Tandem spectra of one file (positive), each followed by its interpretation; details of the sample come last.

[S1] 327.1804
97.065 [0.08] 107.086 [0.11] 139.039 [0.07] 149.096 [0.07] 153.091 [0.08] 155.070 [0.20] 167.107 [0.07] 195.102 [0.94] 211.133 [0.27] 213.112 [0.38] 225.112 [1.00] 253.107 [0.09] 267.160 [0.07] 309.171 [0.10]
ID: The ion is C17H27O6+. (p = 1.00). tR 475 s.
Peak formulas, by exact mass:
97.065 = C6H9O+
107.086 = C8H11+
139.039 = C7H7O3+
149.096 = C10H13O+
153.091 = C9H13O2+
155.070 = C8H11O3+
167.107 = C10H15O2+
195.102 = C11H15O3+
211.133 = C12H19O3+
213.112 = C11H17O4+
225.112 = C12H17O4+
253.107 = C13H17O5+ loss of C4H10O
267.160 = C15H23O4+ loss of C2H4O2

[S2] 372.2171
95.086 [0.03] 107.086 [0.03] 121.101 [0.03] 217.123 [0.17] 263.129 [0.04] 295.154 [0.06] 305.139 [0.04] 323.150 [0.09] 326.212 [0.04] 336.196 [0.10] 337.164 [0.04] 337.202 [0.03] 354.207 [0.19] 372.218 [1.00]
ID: The ion is C22H30NO4+. (p = 0.97). tR 486 s.
Peak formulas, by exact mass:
95.086 = C7H11+
107.086 = C8H11+
121.101 = C9H13+
217.123 = C14H17O2+
263.129 = C15H19O4+
326.212 = C21H28NO2+ loss of CH2O2
336.196 = C22H26NO2+ loss of 2 H2O
354.207 = C22H28NO3+ loss of H2O
372.218 = precursor

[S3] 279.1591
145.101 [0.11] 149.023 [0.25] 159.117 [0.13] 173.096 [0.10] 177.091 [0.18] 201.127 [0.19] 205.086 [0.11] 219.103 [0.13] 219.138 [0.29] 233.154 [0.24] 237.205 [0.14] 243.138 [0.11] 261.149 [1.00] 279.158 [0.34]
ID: Level 3: related to the [M+H]+ ion of parthenolide, C=C1C(=O)OC2C1CCC(C)=CCCC1(C)OC21, with +CH2O (+30.0106 Da). Formula C16H22O4, [M+H]+. The formula is firmer than the structure. tR 472 s.
Peak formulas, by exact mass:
145.101 = C11H13+
159.117 = C12H15+
173.096 = C12H13O+
177.091 = C11H13O2+
201.127 = C14H17O+ loss of C2H6O3
205.086 = C12H13O3+ loss of C4H10O
219.103 = C13H15O3+ loss of C3H8O
219.138 = C14H19O2+ loss of C2H4O2
233.154 = C15H21O2+ loss of CH2O2
243.138 = C16H19O2+ loss of 2 H2O
261.149 = C16H21O3+ loss of H2O
279.158 = precursor

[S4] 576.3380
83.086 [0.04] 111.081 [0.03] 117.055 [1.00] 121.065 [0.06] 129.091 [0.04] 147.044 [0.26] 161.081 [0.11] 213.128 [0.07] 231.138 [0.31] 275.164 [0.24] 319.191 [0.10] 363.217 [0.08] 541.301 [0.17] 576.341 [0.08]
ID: C28H50NO11+; most likely C28H46O11 as [M+NH4]+. No structure assigned. (p = 0.96). tR 519 s.
Peak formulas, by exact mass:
117.055 = C5H9O3+
121.065 = C8H9O+
147.044 = C9H7O2+
161.081 = C7H13O4+
213.128 = C15H17O+
231.138 = C15H19O2+
275.164 = C17H23O3+
541.301 = C28H45O10+ loss of H2O + NH3
576.341 = precursor

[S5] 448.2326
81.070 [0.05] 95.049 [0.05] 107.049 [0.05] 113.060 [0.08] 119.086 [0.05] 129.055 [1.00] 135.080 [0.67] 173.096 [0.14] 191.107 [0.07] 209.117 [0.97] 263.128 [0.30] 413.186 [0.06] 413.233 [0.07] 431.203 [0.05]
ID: C24H34NO7+; most likely C24H30O7 as [M+NH4]+. No structure assigned. (p = 0.99). tR 495 s.
Peak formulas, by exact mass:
81.070 = C6H9+
95.049 = C6H7O+
107.049 = C7H7O+
113.060 = C6H9O2+
119.086 = C9H11+
129.055 = C6H9O3+
135.080 = C9H11O+
173.096 = C12H13O+
191.107 = C12H15O2+
209.117 = C12H17O3+
263.128 = C15H19O4+
Ranked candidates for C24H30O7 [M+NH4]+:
C=CC(=O)OCC(O)COc1ccc(C(C)(C)c2ccc(OCC(O)CO)cc2)cc1 (in silico), p=0.16
something else, p=0.84

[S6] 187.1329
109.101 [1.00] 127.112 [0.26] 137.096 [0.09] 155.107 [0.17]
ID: The ion is C10H19O3+. (p = 0.99). tR 476 s.
Peak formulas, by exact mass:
109.101 = C8H13+ loss of C2H6O3
127.112 = C8H15O+ loss of C2H4O2
137.096 = C9H13O+ loss of CH6O2
155.107 = C9H15O2+ loss of CH4O

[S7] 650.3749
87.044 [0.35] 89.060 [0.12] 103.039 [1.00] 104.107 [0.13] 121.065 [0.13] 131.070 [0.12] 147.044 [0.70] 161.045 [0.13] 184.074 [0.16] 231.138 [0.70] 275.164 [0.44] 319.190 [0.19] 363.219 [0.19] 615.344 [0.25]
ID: C31H56NO13+; most likely C31H52O13 as [M+NH4]+. No structure assigned. (p = 0.97). tR 475 s.
Peak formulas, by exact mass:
87.044 = C4H7O2+
89.060 = C4H9O2+
103.039 = C4H7O3+
121.065 = C8H9O+
131.070 = C6H11O3+
147.044 = C9H7O2+
161.045 = C6H9O5+
184.074 = C9H12O4+•
231.138 = C15H19O2+
275.164 = C17H23O3+

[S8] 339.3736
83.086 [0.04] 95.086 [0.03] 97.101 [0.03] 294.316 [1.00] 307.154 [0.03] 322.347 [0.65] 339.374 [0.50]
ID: C22H47N2+; most likely C22H46N2 as [M+H]+. No structure assigned. (p = 0.97). tR 497 s.
Peak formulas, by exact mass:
294.316 = C20H40N+ loss of C2H7N
322.347 = C22H44N+ loss of NH3
339.374 = precursor
Ranked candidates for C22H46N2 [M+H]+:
CCCCCCCCC=CCCCCCCCCCNCCCN (in silico), p=0.13
something else, p=0.87

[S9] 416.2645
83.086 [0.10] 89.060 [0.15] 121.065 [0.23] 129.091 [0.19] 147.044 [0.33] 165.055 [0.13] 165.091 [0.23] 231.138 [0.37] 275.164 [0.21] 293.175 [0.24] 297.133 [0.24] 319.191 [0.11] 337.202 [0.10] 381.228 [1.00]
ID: C21H38NO7+; most likely C21H34O7 as [M+NH4]+. No structure assigned. (p = 0.97). tR 448 s.
Peak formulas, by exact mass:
83.086 = C6H11+
89.060 = C4H9O2+
121.065 = C8H9O+
129.091 = C7H13O2+
147.044 = C9H7O2+
165.055 = C9H9O3+
165.091 = C10H13O2+
319.191 = C19H27O4+ loss of C2H11NO3
337.202 = C19H29O5+ loss of C2H9NO2
381.228 = C21H33O6+ loss of H2O + NH3

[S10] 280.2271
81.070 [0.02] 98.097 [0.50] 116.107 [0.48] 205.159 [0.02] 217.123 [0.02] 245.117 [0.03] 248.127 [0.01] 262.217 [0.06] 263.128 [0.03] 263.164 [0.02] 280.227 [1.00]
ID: C17H30NO2+; most likely C17H29NO2 as [M+H]+. No structure assigned. Class: Benzene and substituted derivatives. (p = 0.99). tR 422 s.
Peak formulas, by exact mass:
98.097 = C6H12N+
116.107 = C6H14NO+
205.159 = C14H21O+ loss of C3H9NO
262.217 = C17H28NO+ loss of H2O
280.227 = precursor

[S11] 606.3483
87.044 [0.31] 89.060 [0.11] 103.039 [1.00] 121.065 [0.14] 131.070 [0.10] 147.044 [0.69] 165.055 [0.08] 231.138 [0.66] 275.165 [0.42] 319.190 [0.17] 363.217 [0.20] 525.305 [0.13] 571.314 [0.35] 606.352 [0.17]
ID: C29H52NO12+; most likely C29H48O12 as [M+NH4]+. No structure assigned. (p = 0.94). tR 473 s.
Peak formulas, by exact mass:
87.044 = C4H7O2+
89.060 = C4H9O2+
103.039 = C4H7O3+
121.065 = C8H9O+
131.070 = C6H11O3+
147.044 = C9H7O2+
165.055 = C9H9O3+
231.138 = C15H19O2+
275.165 = C17H23O3+
319.190 = C19H27O4+
525.305 = C28H45O9+ loss of CH7NO3
606.352 = precursor

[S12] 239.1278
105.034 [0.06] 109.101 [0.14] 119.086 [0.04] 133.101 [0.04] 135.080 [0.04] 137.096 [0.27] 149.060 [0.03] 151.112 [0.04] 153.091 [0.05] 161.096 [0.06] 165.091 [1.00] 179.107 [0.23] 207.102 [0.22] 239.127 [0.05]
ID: Level 3: related to the [M+H]+ ion of Methyl jasmonate, CCC=CCC1C(=O)CCC1CC(=O)OC, with +O -H2 (+13.9793 Da). That gives C13H18O4 ([M+H]+). The link is tentative. tR 454 s.
Peak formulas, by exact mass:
105.034 = C7H5O+
109.101 = C8H13+
119.086 = C9H11+
133.101 = C10H13+
135.080 = C9H11O+
137.096 = C9H13O+
151.112 = C10H15O+ loss of C3H4O3
161.096 = C11H13O+ loss of C2H6O3
165.091 = C10H13O2+ loss of C3H6O2
179.107 = C11H15O2+ loss of C2H4O2
207.102 = C12H15O3+ loss of CH4O
239.127 = precursor

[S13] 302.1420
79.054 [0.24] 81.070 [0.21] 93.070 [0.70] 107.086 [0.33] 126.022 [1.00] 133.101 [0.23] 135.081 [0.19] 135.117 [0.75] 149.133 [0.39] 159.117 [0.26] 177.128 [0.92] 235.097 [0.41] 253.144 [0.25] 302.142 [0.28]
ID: The ion is C14H24NO4S+. (p = 0.99). tR 440 s.
Peak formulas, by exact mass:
79.054 = C6H7+
81.070 = C6H9+
93.070 = C7H9+
107.086 = C8H11+
126.022 = C2H8NO3S+
133.101 = C10H13+
135.081 = C9H11O+
135.117 = C10H15+
149.133 = C11H17+
159.117 = C12H15+
177.128 = C12H17O+
253.144 = C14H21O4+ loss of H3NS
302.142 = precursor

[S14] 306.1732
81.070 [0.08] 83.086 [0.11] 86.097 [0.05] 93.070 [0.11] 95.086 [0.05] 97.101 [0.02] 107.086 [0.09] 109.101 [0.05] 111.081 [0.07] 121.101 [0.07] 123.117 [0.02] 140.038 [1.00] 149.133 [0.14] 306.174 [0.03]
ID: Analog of FA 11:1 amide of taurine; mass difference +14.0157, +CH2. So [M+H]+ of C14H27NO4S. Probably one more CH2 (methylated form or homolog); the site is not known. Treat the relationship as a lead only. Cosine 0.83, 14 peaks. tR 483 s.
Peak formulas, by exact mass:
81.070 = C6H9+
83.086 = C6H11+
93.070 = C7H9+
95.086 = C7H11+
97.101 = C7H13+
107.086 = C8H11+
109.101 = C8H13+
111.081 = C7H11O+
121.101 = C9H13+
123.117 = C9H15+
140.038 = C3H10NO3S+
149.133 = C11H17+
306.174 = precursor

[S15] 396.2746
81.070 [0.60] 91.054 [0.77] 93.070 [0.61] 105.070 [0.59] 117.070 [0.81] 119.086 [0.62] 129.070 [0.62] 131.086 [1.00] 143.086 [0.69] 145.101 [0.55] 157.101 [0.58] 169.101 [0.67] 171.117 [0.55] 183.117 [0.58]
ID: The ion is C22H38NO5+. (p = 1.00). tR 498 s.
Peak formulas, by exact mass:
81.070 = C6H9+
91.054 = C7H7+
93.070 = C7H9+
105.070 = C8H9+
117.070 = C9H9+
119.086 = C9H11+
129.070 = C10H9+
131.086 = C10H11+
143.086 = C11H11+
145.101 = C11H13+
157.101 = C12H13+
169.101 = C13H13+
171.117 = C13H15+
183.117 = C14H15+

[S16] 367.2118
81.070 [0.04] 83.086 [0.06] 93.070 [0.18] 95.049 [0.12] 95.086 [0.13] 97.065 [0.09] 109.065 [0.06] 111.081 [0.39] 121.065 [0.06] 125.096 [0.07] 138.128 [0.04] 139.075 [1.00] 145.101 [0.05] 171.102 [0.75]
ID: The ion is C20H31O6+. (p = 1.00). tR 515 s.
Peak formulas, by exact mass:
81.070 = C6H9+
83.086 = C6H11+
93.070 = C7H9+
95.049 = C6H7O+
95.086 = C7H11+
97.065 = C6H9O+
109.065 = C7H9O+
111.081 = C7H11O+
121.065 = C8H9O+
125.096 = C8H13O+
139.075 = C8H11O2+
145.101 = C11H13+
171.102 = C9H15O3+

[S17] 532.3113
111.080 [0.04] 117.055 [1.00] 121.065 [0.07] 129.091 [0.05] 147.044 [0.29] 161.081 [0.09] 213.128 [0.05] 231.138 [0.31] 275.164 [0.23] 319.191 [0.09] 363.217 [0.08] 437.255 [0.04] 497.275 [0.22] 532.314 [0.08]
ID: C26H46NO10+; most likely C26H42O10 as [M+NH4]+. No structure assigned. (p = 0.95). tR 519 s.
Peak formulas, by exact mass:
117.055 = C5H9O3+
121.065 = C8H9O+
129.091 = C7H13O2+
147.044 = C9H7O2+
161.081 = C7H13O4+
213.128 = C15H17O+
231.138 = C15H19O2+
275.164 = C17H23O3+
437.255 = C24H37O7+ loss of C2H9NO3
497.275 = C26H41O9+ loss of H2O + NH3
532.314 = precursor

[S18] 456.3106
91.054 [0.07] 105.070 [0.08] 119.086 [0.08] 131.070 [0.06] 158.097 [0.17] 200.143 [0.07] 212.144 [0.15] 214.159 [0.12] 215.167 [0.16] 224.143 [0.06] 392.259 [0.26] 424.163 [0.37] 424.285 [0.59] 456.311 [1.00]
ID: The ion is C28H42NO4+. (p = 0.97). tR 463 s.
Peak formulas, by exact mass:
91.054 = C7H7+
105.070 = C8H9+
119.086 = C9H11+
131.070 = C6H11O3+
158.097 = C11H12N+
200.143 = C14H18N+
212.144 = C15H18N+
214.159 = C15H20N+
215.167 = C15H21N+•
224.143 = C16H18N+
392.259 = C26H34NO2+ loss of C2H8O2
424.285 = C27H38NO3+ loss of CH4O
456.311 = precursor

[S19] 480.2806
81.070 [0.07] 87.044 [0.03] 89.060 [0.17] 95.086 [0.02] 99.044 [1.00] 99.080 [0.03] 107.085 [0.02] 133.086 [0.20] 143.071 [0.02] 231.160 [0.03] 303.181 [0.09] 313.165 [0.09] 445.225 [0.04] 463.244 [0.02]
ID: C22H42NO10+; most likely C22H38O10 as [M+NH4]+. No structure assigned. (p = 0.95). tR 488 s.
Peak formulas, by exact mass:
81.070 = C6H9+
89.060 = C4H9O2+
99.044 = C5H7O2+
133.086 = C6H13O3+
303.181 = C15H27O6+

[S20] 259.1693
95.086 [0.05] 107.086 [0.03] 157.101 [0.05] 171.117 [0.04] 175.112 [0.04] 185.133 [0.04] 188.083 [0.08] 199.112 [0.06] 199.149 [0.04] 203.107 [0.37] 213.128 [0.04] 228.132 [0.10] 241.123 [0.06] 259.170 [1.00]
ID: The ion is C17H23O2+. (p = 1.00). tR 512 s.
Peak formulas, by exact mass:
95.086 = C7H11+
107.086 = C8H11+
157.101 = C12H13+
171.117 = C13H15+ loss of C4H8O2
175.112 = C12H15O+ loss of C5H8O
185.133 = C14H17+ loss of C3H6O2
188.083 = C12H12O2+•
199.112 = C14H15O+ loss of C3H8O
199.149 = C15H19+ loss of C2H4O2
203.107 = C13H15O2+ loss of C4H8
213.128 = C15H17O+ loss of C2H6O
259.170 = precursor

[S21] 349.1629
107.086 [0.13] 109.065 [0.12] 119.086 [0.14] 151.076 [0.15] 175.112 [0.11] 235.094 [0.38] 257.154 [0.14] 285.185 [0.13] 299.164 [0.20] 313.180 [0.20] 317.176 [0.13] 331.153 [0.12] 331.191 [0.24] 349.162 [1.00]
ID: C17H26NaO6+; most likely C17H26O6 as [M+Na]+. No structure assigned. (p = 0.94). tR 486 s.
Peak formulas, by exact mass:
107.086 = C8H11+
109.065 = C7H9O+
119.086 = C9H11+
151.076 = C9H11O2+
175.112 = C12H15O+
235.094 = C11H16NaO4+
257.154 = C17H21O2+ loss of H5NaO4
349.162 = precursor

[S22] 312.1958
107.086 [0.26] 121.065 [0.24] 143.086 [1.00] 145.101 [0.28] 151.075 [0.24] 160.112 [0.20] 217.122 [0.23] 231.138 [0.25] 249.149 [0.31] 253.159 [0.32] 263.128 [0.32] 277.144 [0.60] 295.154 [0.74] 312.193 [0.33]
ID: The ion is C20H26NO2+. This ion alone may not settle the call. (p = 0.97). tR 423 s.
Peak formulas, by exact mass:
107.086 = C8H11+
121.065 = C8H9O+
143.086 = C11H11+
145.101 = C11H13+
151.075 = C9H11O2+
160.112 = C11H14N+
217.122 = C14H17O2+ loss of C6H9N
231.138 = C15H19O2+ loss of C5H7N
253.159 = C18H21O+ loss of C2H5NO
312.193 = precursor

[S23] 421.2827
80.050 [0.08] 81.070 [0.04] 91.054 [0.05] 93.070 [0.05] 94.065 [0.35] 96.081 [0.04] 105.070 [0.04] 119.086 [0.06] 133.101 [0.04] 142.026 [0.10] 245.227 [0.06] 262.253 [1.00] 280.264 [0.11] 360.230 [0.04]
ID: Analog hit: Sphingosyl PE (d18:1) | CCCCCCCCCCCCCC=CC(O)C(N)COP(=O)([O-])OCC[NH3+] | [M+H]+ | delta -2.0157 | -H2. Likely C20H41N2O5P, observed as [M+H]+. The link is tentative. tR 490 s.
Peak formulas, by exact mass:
80.050 = C5H6N+
81.070 = C6H9+
91.054 = C7H7+
93.070 = C7H9+
94.065 = C6H8N+
96.081 = C6H10N+
105.070 = C8H9+
119.086 = C9H11+
133.101 = C10H13+
142.026 = C2H9NO4P+
245.227 = C18H29+
262.253 = C18H32N+
280.264 = C18H34NO+
360.230 = C18H35NO4P+ loss of C2H7NO

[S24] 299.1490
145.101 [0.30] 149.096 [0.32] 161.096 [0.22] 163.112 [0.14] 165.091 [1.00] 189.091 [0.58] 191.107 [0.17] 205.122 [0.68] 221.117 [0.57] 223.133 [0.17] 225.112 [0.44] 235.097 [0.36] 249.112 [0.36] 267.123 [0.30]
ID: The ion is C15H23O6+. (p = 1.00). tR 510 s.
Peak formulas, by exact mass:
145.101 = C11H13+
149.096 = C10H13O+
161.096 = C11H13O+
163.112 = C11H15O+
165.091 = C10H13O2+
189.091 = C12H13O2+
191.107 = C12H15O2+
205.122 = C13H17O2+ loss of C2H6O4
221.117 = C13H17O3+ loss of C2H6O3
223.133 = C13H19O3+ loss of C2H4O3
225.112 = C12H17O4+ loss of C3H6O2
235.097 = C13H15O4+ loss of C2H8O2
249.112 = C14H17O4+ loss of CH6O2
267.123 = C14H19O5+ loss of CH4O

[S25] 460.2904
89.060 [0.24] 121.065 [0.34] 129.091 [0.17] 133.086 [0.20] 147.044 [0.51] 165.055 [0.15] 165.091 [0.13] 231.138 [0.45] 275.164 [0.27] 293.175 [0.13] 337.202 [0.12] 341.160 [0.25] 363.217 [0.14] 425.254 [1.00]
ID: C23H42NO8+; most likely C23H38O8 as [M+NH4]+. No structure assigned. (p = 0.96). tR 453 s.
Peak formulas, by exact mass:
89.060 = C4H9O2+
121.065 = C8H9O+
129.091 = C7H13O2+
133.086 = C6H13O3+
147.044 = C9H7O2+
165.055 = C9H9O3+
165.091 = C10H13O2+
231.138 = C15H19O2+
363.217 = C21H31O5+ loss of C2H11NO3
425.254 = C23H37O7+ loss of H2O + NH3

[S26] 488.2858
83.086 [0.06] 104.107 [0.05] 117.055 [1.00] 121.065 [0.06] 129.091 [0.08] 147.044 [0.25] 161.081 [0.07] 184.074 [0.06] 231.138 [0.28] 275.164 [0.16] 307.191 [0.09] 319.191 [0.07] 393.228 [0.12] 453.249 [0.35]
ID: C24H42NO9+; most likely C24H38O9 as [M+NH4]+. No structure assigned. (p = 0.90). tR 520 s.
Peak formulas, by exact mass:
83.086 = C6H11+
117.055 = C5H9O3+
121.065 = C8H9O+
129.091 = C7H13O2+
147.044 = C9H7O2+
161.081 = C7H13O4+
231.138 = C15H19O2+
307.191 = C18H27O4+
393.228 = C22H33O6+ loss of C2H9NO3
453.249 = C24H37O8+ loss of H2O + NH3

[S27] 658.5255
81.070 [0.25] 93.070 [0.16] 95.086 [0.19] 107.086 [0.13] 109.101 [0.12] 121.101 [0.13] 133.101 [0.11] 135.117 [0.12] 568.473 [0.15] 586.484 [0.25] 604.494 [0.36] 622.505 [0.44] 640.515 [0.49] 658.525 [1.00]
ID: The ion is C37H72NO8+. (p = 0.94). tR 462 s.
Peak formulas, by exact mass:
81.070 = C6H9+
93.070 = C7H9+
95.086 = C7H11+
107.086 = C8H11+
109.101 = C8H13+
121.101 = C9H13+
133.101 = C10H13+
135.117 = C10H15+
568.473 = C37H62NO3+ loss of H10O5
586.484 = C37H64NO4+ loss of H8O4
604.494 = C37H66NO5+ loss of 3 H2O
622.505 = C37H68NO6+ loss of 2 H2O
640.515 = C37H70NO7+ loss of H2O
658.525 = precursor

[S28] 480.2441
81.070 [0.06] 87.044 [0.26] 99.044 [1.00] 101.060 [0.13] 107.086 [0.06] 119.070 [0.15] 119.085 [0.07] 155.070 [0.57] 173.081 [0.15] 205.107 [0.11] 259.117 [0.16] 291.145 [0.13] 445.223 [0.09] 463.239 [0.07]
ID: C21H38NO11+; most likely C21H34O11 as [M+NH4]+. No structure assigned. (p = 0.95). tR 506 s.
Peak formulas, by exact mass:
81.070 = C6H9+
87.044 = C4H7O2+
99.044 = C5H7O2+
101.060 = C5H9O2+
107.086 = C8H11+
119.070 = C5H11O3+
119.085 = C9H11+
155.070 = C8H11O3+
173.081 = C8H13O4+
205.107 = C9H17O5+
259.117 = C12H19O6+
291.145 = C13H23O7+

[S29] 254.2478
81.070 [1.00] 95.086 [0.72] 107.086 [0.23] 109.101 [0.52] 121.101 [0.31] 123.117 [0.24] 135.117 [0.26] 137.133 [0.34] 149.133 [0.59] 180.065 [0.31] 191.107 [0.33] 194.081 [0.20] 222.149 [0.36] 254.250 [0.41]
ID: The ion is C16H32NO+. (p = 0.99). tR 418 s.
Peak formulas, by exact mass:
81.070 = C6H9+
95.086 = C7H11+
107.086 = C8H11+
109.101 = C8H13+
121.101 = C9H13+
123.117 = C9H15+
135.117 = C10H15+
137.133 = C10H17+
254.250 = precursor
Ranked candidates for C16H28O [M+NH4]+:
3-methoxy-3,7,11-trimethyldodeca-1,6,10-triene, C=CC(C)(CCC=C(C)CCC=C(C)C)OC, p=0.19
1-methoxy-3,7,11-trimethyldodeca-2,6,10-triene, COCC=C(C)CCC=C(C)CCC=C(C)C, p=0.05
something else, p=0.76

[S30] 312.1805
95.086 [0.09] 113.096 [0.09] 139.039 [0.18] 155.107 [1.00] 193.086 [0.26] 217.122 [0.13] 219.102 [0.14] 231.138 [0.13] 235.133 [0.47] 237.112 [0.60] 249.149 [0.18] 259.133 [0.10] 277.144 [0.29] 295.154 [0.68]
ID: C16H26NO5+; most likely C16H22O5 as [M+NH4]+. No structure assigned. (p = 0.98). tR 444 s.
Peak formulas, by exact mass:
95.086 = C7H11+
113.096 = C7H13O+
139.039 = C7H7O3+
155.107 = C9H15O2+
193.086 = C11H13O3+
217.122 = C14H17O2+ loss of C2H9NO3
219.102 = C13H15O3+ loss of C3H11NO2
231.138 = C15H19O2+ loss of CH7NO3
235.133 = C14H19O3+ loss of C2H7NO2
237.112 = C13H17O4+ loss of C3H9NO
249.149 = C15H21O3+ loss of CH5NO2
259.133 = C16H19O3+ loss of 2 H2O + NH3
277.144 = C16H21O4+ loss of H2O + NH3
295.154 = C16H23O5+ loss of NH3

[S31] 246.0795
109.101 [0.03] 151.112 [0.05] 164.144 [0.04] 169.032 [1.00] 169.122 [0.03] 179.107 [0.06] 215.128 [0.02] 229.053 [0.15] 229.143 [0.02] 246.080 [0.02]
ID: Level 4: C10H16NO4S+. tR 443 s.
Peak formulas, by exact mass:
151.112 = C10H15O+ loss of HNO3S
169.032 = C8H9O2S+ loss of C2H7NO2
229.053 = C10H13O4S+ loss of NH3
246.080 = precursor

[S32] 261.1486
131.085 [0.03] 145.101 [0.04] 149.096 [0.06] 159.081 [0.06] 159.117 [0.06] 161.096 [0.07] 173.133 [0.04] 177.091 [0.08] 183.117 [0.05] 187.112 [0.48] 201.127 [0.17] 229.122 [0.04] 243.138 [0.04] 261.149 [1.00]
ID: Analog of Leucodin (CC1=C2C(=O)CC(C)=C2C2OC(=O)C(C)C2CC1); mass difference +14.0157, +CH2. Formula C16H20O3, [M+H]+. The formula is firmer than the structure. tR 520 s.
Peak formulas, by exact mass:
131.085 = C10H11+
145.101 = C11H13+
149.096 = C10H13O+
159.081 = C11H11O+
159.117 = C12H15+
161.096 = C11H13O+
173.133 = C13H17+ loss of C3H4O3
183.117 = C14H15+ loss of C2H6O3
187.112 = C13H15O+ loss of C3H6O2
201.127 = C14H17O+ loss of C2H4O2
229.122 = C15H17O2+ loss of CH4O
243.138 = C16H19O2+ loss of H2O
261.149 = precursor

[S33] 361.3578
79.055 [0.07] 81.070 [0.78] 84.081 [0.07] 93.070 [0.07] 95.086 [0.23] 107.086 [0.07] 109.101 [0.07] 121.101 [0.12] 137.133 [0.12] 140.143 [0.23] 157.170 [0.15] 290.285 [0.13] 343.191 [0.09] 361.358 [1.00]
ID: C24H45N2+; most likely C24H44N2 as [M+H]+. No structure assigned. (p = 0.93). tR 479 s.
Peak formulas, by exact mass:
79.055 = C6H7+
81.070 = C6H9+
84.081 = C5H10N+
93.070 = C7H9+
95.086 = C7H11+
107.086 = C8H11+
109.101 = C8H13+
121.101 = C9H13+
137.133 = C10H17+
140.143 = C9H18N+
157.170 = C9H21N2+
290.285 = C20H36N+ loss of C4H9N
361.358 = precursor
Ranked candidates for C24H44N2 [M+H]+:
CC(C)=CCCC(C)=CCCC(C)=CCN(CC=C(C)C)CCCCN (in silico), p=0.21
something else, p=0.79

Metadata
Source given for the study: Ocean Environmental Samples
MS platform: Q Exactive
Method: Q Exactive LC-MS
Dataset: 220420 PlumesBlooms EnvMetabOrbi
Repository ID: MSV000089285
